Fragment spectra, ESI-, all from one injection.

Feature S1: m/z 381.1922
381.1924 (1.000) "C20H29O7- precursor" / 337.2025 (0.503) "C19H29O5- (CO2 lost)" / 137.0971 (0.047) "C9H13O-" / 59.0139 (0.033) "C2H3O2-" / 245.1918 (0.031) "C17H25O- (C3H4O6 lost)" / 249.1343 (0.023) "C11H21O6- (C9H8O lost)" / 61.9885 (0.021) / 69.0348 (0.020) / 73.0296 (0.020) / 96.9601 (0.012) / 58.0061 (0.011) / 257.1546 (0.011) / 273.1867 (0.011) / 335.1840 (0.011)
Annotation: Likely formula C20H30O7 ([M-H]-, ion C20H29O7-). CE 27.5.

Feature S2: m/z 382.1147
158.0612 (1.000) "C10H8NO-" / 382.1148 (0.372) "C17H20NO9- precursor" / 132.0455 (0.252) "C8H6NO-" / 202.0510 (0.247) "C11H8NO3- (C6H12O6 lost)" / 59.0138 (0.148) "C2H3O2-" / 75.0087 (0.145) "C2H3O3-" / 87.0088 (0.127) "C3H3O3-" / 130.0661 (0.099) "C9H8N-" / 71.0138 (0.077) "C3H3O2-" / 115.0554 (0.072) "C9H7-" / 249.0615 (0.051) "C9H13O8- (C8H7NO lost)" / 237.0618 (0.047) "C8H13O8- (C9H7NO lost)" / 116.0505 (0.039) / 101.0245 (0.038) / 89.0245 (0.035) / 176.0357 (0.030) / 220.0619 (0.029)
Annotation: Likely formula C17H21NO9 ([M-H]-, ion C17H20NO9-). CE 27.5.
Structure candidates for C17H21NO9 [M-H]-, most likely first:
- O=C(O)C(Cc1c[nH]c2ccc(O)cc12)OC1OC(CO)C(O)C(O)C1O (in silico), p=0.09
- O=C(O)C(CC1C(=O)Nc2ccccc21)OC1OC(CO)C(O)C(O)C1O (in silico), p=0.03
- none of these, p=0.88

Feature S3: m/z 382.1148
158.0613 (1.000) "C10H8NO-" / 382.1152 (0.376) "C17H20NO9- precursor" / 202.0514 (0.298) "C11H8NO3- (C6H12O6 lost)" / 132.0457 (0.249) "C8H6NO-" / 75.0087 (0.159) "C2H3O3-" / 59.0139 (0.126) "C2H3O2-" / 87.0088 (0.116) "C3H3O3-" / 130.0662 (0.090) "C9H8N-" / 61.9884 (0.085) / 71.0139 (0.074) "C3H3O2-" / 115.0554 (0.073) "C9H7-" / 249.0613 (0.071) "C9H13O8- (C8H7NO lost)" / 220.0620 (0.052) "C11H10NO4- (C6H10O5 lost)" / 237.0620 (0.048) "C8H13O8- (C9H7NO lost)" / 89.0245 (0.044) "C3H5O3-" / 101.0245 (0.041) "C4H5O3-" / 85.0297 (0.030) / 116.0511 (0.030) / 174.0562 (0.030)
Annotation: Likely formula C17H21NO9 ([M-H]-, ion C17H20NO9-). CE 27.5.
Structure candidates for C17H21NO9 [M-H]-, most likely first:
- O=C(O)C(Cc1c[nH]c2ccc(O)cc12)OC1OC(CO)C(O)C(O)C1O (in silico), p=0.09
- O=C(O)C(CC1C(=O)Nc2ccccc21)OC1OC(CO)C(O)C(O)C1O (in silico), p=0.03
- none of these, p=0.88

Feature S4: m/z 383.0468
191.0562 (1.000) "C7H11O6- (C5H4O8 lost)" / 112.9881 (0.773) "C4HO4-" / 173.0091 (0.427) "C6H5O6-" / 142.9987 (0.361) "C5H3O5-" / 71.0138 (0.304) "C3H3O2-" / 99.0088 (0.287) "C4H3O3-" / 85.0296 (0.147) "C4H5O2-" / 111.0089 (0.135) "C5H3O3-" / 129.0195 (0.092) "C5H5O4-" / 59.0139 (0.089) "C2H3O2-" / 83.0139 (0.083) "C4H3O2-" / 87.0087 (0.074) "C3H3O3-" / 57.0346 (0.067) "C3H5O-" / 73.0294 (0.049) "C3H5O2-" / 93.0346 (0.040) "C6H5O-" / 191.0198 (0.039) / 115.0036 (0.037) / 124.9880 (0.033) / 145.0139 (0.030) / 127.0399 (0.029)
Annotation: Tentative composition C12H15O14-. CE 27.5.
Structure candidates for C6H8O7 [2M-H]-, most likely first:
- 5-[(1S)-1,2-dihydroxyethyl]-3,4,5-trihydroxyfuran-2-one, O=C1OC(O)(C(O)CO)C(O)=C1O, p=0.19
- 5-[(1S)-1,2-dihydroxyethyl]-3,3-dihydroxyoxolane-2,4-dione, O=C1OC(C(O)CO)C(=O)C1(O)O, p=0.15
- 1-(hydroxymethyl)ethane-1,1,2-tricarboxylic acid, O=C(O)CC(CO)(C(=O)O)C(=O)O, p=0.05
- none of these, p=0.61

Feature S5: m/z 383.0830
191.0562 (1.000) "C7H11O6- (C6H8O7 lost)" / 85.0295 (0.113) "C4H5O2-" / 127.0402 (0.030) / 93.0344 (0.029) / 87.0087 (0.024)
Annotation: Tentative composition C13H19O13-. CE 27.5.

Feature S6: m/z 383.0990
112.9881 (1.000) "C4HO4-" / 163.0401 (0.535) "C9H7O3-" / 265.0727 (0.506) "C13H13O6- (C4H6O4 lost)" / 191.0350 (0.359) "C10H7O4- (C7H12O6 lost)" / 295.0825 (0.359) "C14H15O7- (C3H4O3 lost)" / 277.0716 (0.344) "C14H13O6- (C3H6O4 lost)" / 179.0714 (0.331) "C10H11O3-" / 59.0139 (0.310) "C2H3O2-" / 178.0639 (0.281) "C10H10O3-•" / 99.0088 (0.267) "C4H3O3-" / 71.0138 (0.250) "C3H3O2-" / 164.0480 (0.241) "C9H8O3-•" / 161.0245 (0.184) "C9H5O3-" / 87.0087 (0.145) "C3H3O3-" / 193.0507 (0.141) "C10H9O4- (C7H10O6 lost)" / 205.0509 (0.137) "C11H9O4- (C6H10O6 lost)" / 96.9603 (0.130) / 203.0355 (0.129) "C11H7O4- (C6H12O6 lost)" / 175.0402 (0.124) "C10H7O3-" / 173.0099 (0.123) "C6H5O6-" / 247.0248 (0.119) "C12H7O6- (C5H12O4 lost)" / 262.0488 (0.114) "C13H10O6-•" / 323.1726 (0.113) / 179.0351 (0.108) "C9H7O4-" / 111.0091 (0.105) "C5H3O3-" / 221.0822 (0.104) "C12H13O4- (C5H6O6 lost)" / 176.0479 (0.102) "C10H8O3-•" / 135.0454 (0.093) "C8H7O2-"
Annotation: Best formula C17H20O10 as [M-H]-; not identified further. CE 27.5.

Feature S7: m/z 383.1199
191.0564 (1.000) "C7H11O6- (C7H12O6 lost)" / 101.0608 (0.924) "C5H9O2-" / 115.0402 (0.387) "C5H7O3-" / 129.0560 (0.273) "C6H9O3-" / 72.9931 (0.133) "C2HO3-" / 85.0661 (0.088) "C5H9O-" / 145.0509 (0.086) "C6H9O4-" / 96.9602 (0.061) / 59.0139 (0.049) "C2H3O2-" / 87.0454 (0.033) / 85.0298 (0.029) / 67.0555 (0.025) / 101.0246 (0.025) / 161.0461 (0.024) / 99.0453 (0.020)
Annotation: Ion C14H23O12-. It halves on fragmentation, so it may be [2M-H]- of C7H12O6. CE 27.5.

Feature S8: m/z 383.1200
191.0564 (1.000) "C7H11O6- (C7H12O6 lost)" / 85.0295 (0.113) "C4H5O2-" / 93.0344 (0.031) / 127.0402 (0.031) / 87.0088 (0.025)
Annotation: The ion is C14H23O12-. CE 27.5.

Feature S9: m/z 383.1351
137.0244 (1.000) "C7H5O3-" / 93.0345 (0.866) "C6H5O-" / 59.0138 (0.020)
Annotation: Likely formula C18H24O9 ([M-H]-, ion C18H23O9-). CE 27.5.
Structure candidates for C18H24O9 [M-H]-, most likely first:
- CC(=CCOC(=O)c1ccccc1O)COC1OC(CO)C(O)C(O)C1O, p=0.09
- CC(=CCOC1OC(CO)C(O)C(O)C1O)COC(=O)c1ccc(O)cc1, p=0.06
- none of these, p=0.85

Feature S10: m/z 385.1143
385.1148 (1.000) "C17H21O10- precursor" / 174.0171 (0.600) "C6H6O6-•" / 96.9600 (0.153) / 325.0932 (0.143) "C15H17O8- (C2H4O2 lost)" / 115.0037 (0.085) "C4H3O4-" / 163.0401 (0.082) "C9H7O3-" / 295.0818 (0.074) "C14H15O7- (C3H6O3 lost)" / 59.0139 (0.073) "C2H3O2-" / 87.0089 (0.053) "C3H3O3-" / 175.0249 (0.051) "C6H7O6-" / 119.0504 (0.041) "C8H7O-" / 73.0296 (0.040) "C3H5O2-" / 101.0248 (0.039) "C4H5O3-" / 85.0295 (0.024) "C4H5O2-" / 151.0042 (0.024) / 209.0827 (0.024) "C11H13O4- (C6H8O6 lost)" / 75.0090 (0.018) / 113.9954 (0.017) / 143.0462 (0.016) / 239.0934 (0.016) / 71.0138 (0.015) / 187.0618 (0.015) / 267.0874 (0.015) / 83.0143 (0.014) / 194.0586 (0.014)
Annotation: The ion is C17H21O10-. CE 27.5.

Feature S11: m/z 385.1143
149.0245 (1.000) "C8H5O3-" / 164.0480 (0.754) "C9H8O3-•" / 223.0614 (0.621) "C11H11O5- (C6H10O5 lost)" / 96.9601 (0.326) / 179.0715 (0.191) "C10H11O3-" / 208.0380 (0.188) "C10H8O5-•" / 121.0295 (0.125) "C7H5O2-" / 193.0142 (0.091) "C9H5O5- (C8H16O5 lost)" / 163.0404 (0.044) "C9H7O3-" / 152.0117 (0.029) / 135.0451 (0.020)
Annotation: Likely formula C17H22O10 ([M-H]-, ion C17H21O10-). CE 27.5.
Structure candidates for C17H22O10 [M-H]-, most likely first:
- Sinapic acid O-glucoside, COc1cc(C=CC(=O)O)cc(OC)c1OC1OC(CO)C(O)C(O)C1O, p=0.49
- Sinapoylhexoside, COc1cc(C=CC(=O)OC2OC(CO)C(O)C(O)C2O)cc(OC)c1O, p=0.16
- none of these, p=0.35

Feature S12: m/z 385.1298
385.1303 (1.000) "C21H21O7- precursor" / 125.0245 (0.888) "C6H5O3-" / 137.0244 (0.765) "C7H5O3-" / 177.0922 (0.610) "C11H13O2-" / 59.0139 (0.399) "C2H3O2-" / 165.0194 (0.396) "C8H5O4-" / 219.1034 (0.363) "C13H15O3- (C8H6O4 lost)" / 122.0373 (0.272) "C7H6O2-•" / 191.1078 (0.242) "C12H15O2- (C9H6O5 lost)" / 57.0345 (0.216) "C3H5O-" / 247.0980 (0.216) "C14H15O4- (C7H6O3 lost)" / 341.1388 (0.207) "C20H21O5- (CO2 lost)" / 205.0875 (0.181) "C12H13O3- (C9H8O4 lost)" / 150.0323 (0.174) "C8H6O3-•" / 179.0352 (0.173) "C9H7O4-" / 313.1458 (0.146) "C19H21O4- (C2O3 lost)" / 136.0531 (0.141) "C8H8O2-•" / 83.0141 (0.132) "C4H3O2-" / 148.0533 (0.132) "C9H8O2-•" / 97.0296 (0.124) "C5H5O2-" / 81.0348 (0.123) "C5H5O-" / 164.0118 (0.122) / 162.0326 (0.108) "C9H6O3-•" / 301.1084 (0.103) "C17H17O5- (C4H4O2 lost)" / 201.0924 (0.093) "C13H13O2- (C8H8O5 lost)" / 189.0925 (0.088) "C12H13O2- (C9H8O5 lost)" / 259.0973 (0.088) "C15H15O4- (C6H6O3 lost)" / 271.1348 (0.083) "C17H19O3- (C4H2O4 lost)"
Annotation: Likely formula C21H22O7 ([M-H]-, ion C21H21O7-). CE 27.5.

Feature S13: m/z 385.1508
59.0139 (1.000) "C2H3O2-" / 148.0531 (0.343) "C9H8O2-•" / 163.0765 (0.263) "C10H11O2-" / 71.0139 (0.022)
Annotation: The ion is C18H25O9-. CE 27.5.
Structure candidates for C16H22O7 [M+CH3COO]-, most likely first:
- Eugenyl glucoside, C=CCc1ccc(OC2OC(CO)C(O)C(O)C2O)c(OC)c1, p=0.18
- none of these, p=0.82

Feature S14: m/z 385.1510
59.0139 (1.000) "C2H3O2-" / 179.1080 (0.894) "C11H15O2-" / 223.0978 (0.661) "C12H15O4- (C6H10O5 lost)" / 161.0971 (0.343) "C11H13O-" / 71.0138 (0.316) "C3H3O2-" / 185.1185 (0.283) "C10H17O3-" / 89.0243 (0.248) "C3H5O3-" / 135.1180 (0.159) "C10H15-" / 113.0244 (0.154) "C5H5O3-" / 85.0297 (0.121) "C4H5O2-" / 101.0245 (0.115) "C4H5O3-" / 203.1082 (0.101) "C13H15O2- (C5H10O7 lost)" / 137.0246 (0.045) "C7H5O3-" / 107.0505 (0.038) / 165.0195 (0.038) / 175.0767 (0.037) / 229.0874 (0.037) / 265.1084 (0.037) / 111.0452 (0.035) / 99.0449 (0.034) / 57.0344 (0.033) / 87.0089 (0.031) / 119.0352 (0.030) / 133.1026 (0.029) / 146.0356 (0.029) / 255.0767 (0.029) / 125.0244 (0.028) / 262.0070 (0.027)
Annotation: Likely formula C18H26O9 ([M-H]-, ion C18H25O9-). CE 27.5.

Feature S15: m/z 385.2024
147.0453 (1.000) "C9H7O2-" / 237.1498 (0.344) "C14H21O3- (C9H8O2 lost)" / 59.0139 (0.159) "C2H3O2-" / 385.2029 (0.127) "C23H29O5- precursor"
Annotation: The ion is C23H29O5-. CE 27.5.

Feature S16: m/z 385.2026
147.0452 (1.000) "C9H7O2-" / 237.1499 (0.338) "C14H21O3- (C9H8O2 lost)" / 59.0138 (0.170) "C2H3O2-" / 385.2014 (0.102) "C23H29O5- precursor"
Annotation: The ion is C23H29O5-. CE 27.5.

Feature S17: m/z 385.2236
267.1969 (1.000) "C16H27O3- (C4H6O4 lost)" / 293.1763 (0.669) "C17H25O4- (C3H8O3 lost)" / 59.0138 (0.593) "C2H3O2-" / 385.2232 (0.530) "C20H33O7- precursor" / 275.1648 (0.109) "C17H23O3- (C3H10O4 lost)" / 249.1868 (0.101) "C16H25O2- (C4H8O5 lost)" / 367.2125 (0.081) "C20H31O6- (H2O lost)" / 311.1877 (0.079) "C17H27O5- (C3H6O2 lost)" / 116.9286 (0.072) / 223.1716 (0.031) / 92.1020 (0.023) / 167.1439 (0.023) / 57.0344 (0.021)
Annotation: Likely formula C20H34O7 ([M-H]-, ion C20H33O7-). CE 27.5.

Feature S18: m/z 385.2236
59.0139 (1.000) "C2H3O2-" / 267.1969 (0.734) "C16H27O3- (C4H6O4 lost)" / 293.1761 (0.468) "C17H25O4- (C3H8O3 lost)" / 385.2243 (0.421) "C20H33O7- precursor" / 275.1657 (0.121) "C17H23O3- (C3H10O4 lost)" / 367.2119 (0.044) "C20H31O6- (H2O lost)" / 167.1447 (0.043) "C11H19O-" / 311.1881 (0.043) / 71.0141 (0.040) "C3H3O2-" / 121.0297 (0.039) / 249.1852 (0.036) / 61.9885 (0.028) / 166.0271 (0.028) / 325.2025 (0.026) / 51.0796 (0.021) / 191.8508 (0.021) / 229.8567 (0.020)
Annotation: Likely formula C20H34O7 ([M-H]-, ion C20H33O7-). CE 27.5.

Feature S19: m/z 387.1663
59.0139 (1.000) "C2H3O2-" / 125.0245 (0.276) "C6H5O3-" / 165.0924 (0.095) "C10H13O2-" / 225.0772 (0.070) "C11H13O5- (C7H14O4 lost)" / 161.0461 (0.048) "C6H9O5-" / 71.0138 (0.047) "C3H3O2-" / 327.1461 (0.043) "C16H23O7- (C2H4O2 lost)" / 101.0245 (0.034) / 57.0346 (0.029) / 149.0243 (0.023) / 85.0297 (0.022) / 165.0555 (0.020)
Annotation: Likely formula C18H28O9 ([M-H]-, ion C18H27O9-). CE 27.5.

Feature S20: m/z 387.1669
59.0139 (1.000) "C2H3O2-" / 71.0138 (0.180) "C3H3O2-" / 101.0245 (0.124) "C4H5O3-" / 89.0245 (0.097) "C3H5O3-" / 85.0295 (0.074) "C4H5O2-" / 113.0246 (0.074) "C5H5O3-" / 327.1466 (0.058) / 165.0557 (0.048) "C9H9O3-" / 161.0456 (0.043) "C6H9O5-" / 119.0351 (0.042) "C4H7O4-" / 73.0294 (0.035) / 95.0140 (0.028) / 55.0188 (0.025) / 165.0919 (0.023) / 152.0846 (0.021) / 83.0140 (0.020)
Annotation: Likely formula C18H28O9 ([M-H]-, ion C18H27O9-). CE 27.5.
Structure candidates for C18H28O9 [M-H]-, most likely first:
- 12:4+3O fatty acyl hexoside, O=C(O)CC1CCC(=O)C1CC=CCCOC1OC(CO)C(O)C(O)C1O, p=0.30
- CC=CC(CC1C(=O)CCC1CC(=O)O)OC1OC(CO)C(O)C(O)C1O, p=0.07
- beta-Glucopyranosyl-11-hydroxyjasmonic acid, CC(C=CCC1C(=O)CCC1CC(=O)O)OC1OC(CO)C(O)C(O)C1O, p=0.05
- O=C(O)CC1CCC(=O)C1CC=CCCOC1C(CO)OC(O)C(O)C1O, p=0.04
- CCC=CCC1C(=O)CC(OC2OC(CO)C(O)C(O)C2O)C1CC(=O)O, p=0.04
- none of these, p=0.50

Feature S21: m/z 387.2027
387.2030 (1.000) "C19H31O8- precursor" / 59.0138 (0.372) "C2H3O2-" / 71.0138 (0.233) "C3H3O2-" / 101.0244 (0.216) "C4H5O3-" / 85.0294 (0.139) "C4H5O2-" / 83.0138 (0.077) "C4H3O2-" / 73.0295 (0.076) "C3H5O2-" / 89.0244 (0.066) "C3H5O3-" / 55.0188 (0.064) "C3H3O-" / 113.0248 (0.061) "C5H5O3-" / 84.9514 (0.050) / 99.0086 (0.032) "C4H3O3-" / 95.0138 (0.030) "C5H3O2-" / 119.0350 (0.030) "C4H7O4-" / 57.0345 (0.029) "C3H5O-" / 75.0090 (0.010) / 207.1382 (0.010) / 72.9932 (0.008)
Annotation: Likely formula C19H32O8 ([M-H]-, ion C19H31O8-). CE 27.5.

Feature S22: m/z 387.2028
59.0138 (1.000) "C2H3O2-" / 387.2029 (0.657) "C19H31O8- precursor" / 71.0138 (0.431) "C3H3O2-" / 101.0245 (0.376) "C4H5O3-" / 85.0295 (0.258) "C4H5O2-" / 165.0922 (0.234) "C10H13O2-" / 83.0140 (0.159) "C4H3O2-" / 73.0295 (0.154) "C3H5O2-" / 113.0245 (0.128) "C5H5O3-" / 343.2121 (0.070) "C18H31O6- (CO2 lost)" / 89.0245 (0.067) "C3H5O3-" / 55.0189 (0.066) "C3H3O-" / 161.0456 (0.065) "C6H9O5-" / 99.0091 (0.062) "C4H3O3-" / 57.0346 (0.051) "C3H5O-" / 95.0140 (0.024) / 72.9934 (0.023) / 159.0294 (0.022)
Annotation: Likely formula C19H32O8 ([M-H]-, ion C19H31O8-). CE 27.5.

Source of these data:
Source given for the study: Illicium henryi
Instrument: Q Exactive
Dataset: Reference metabolome of Illicium henryi, several tissues, redundant spectra removed
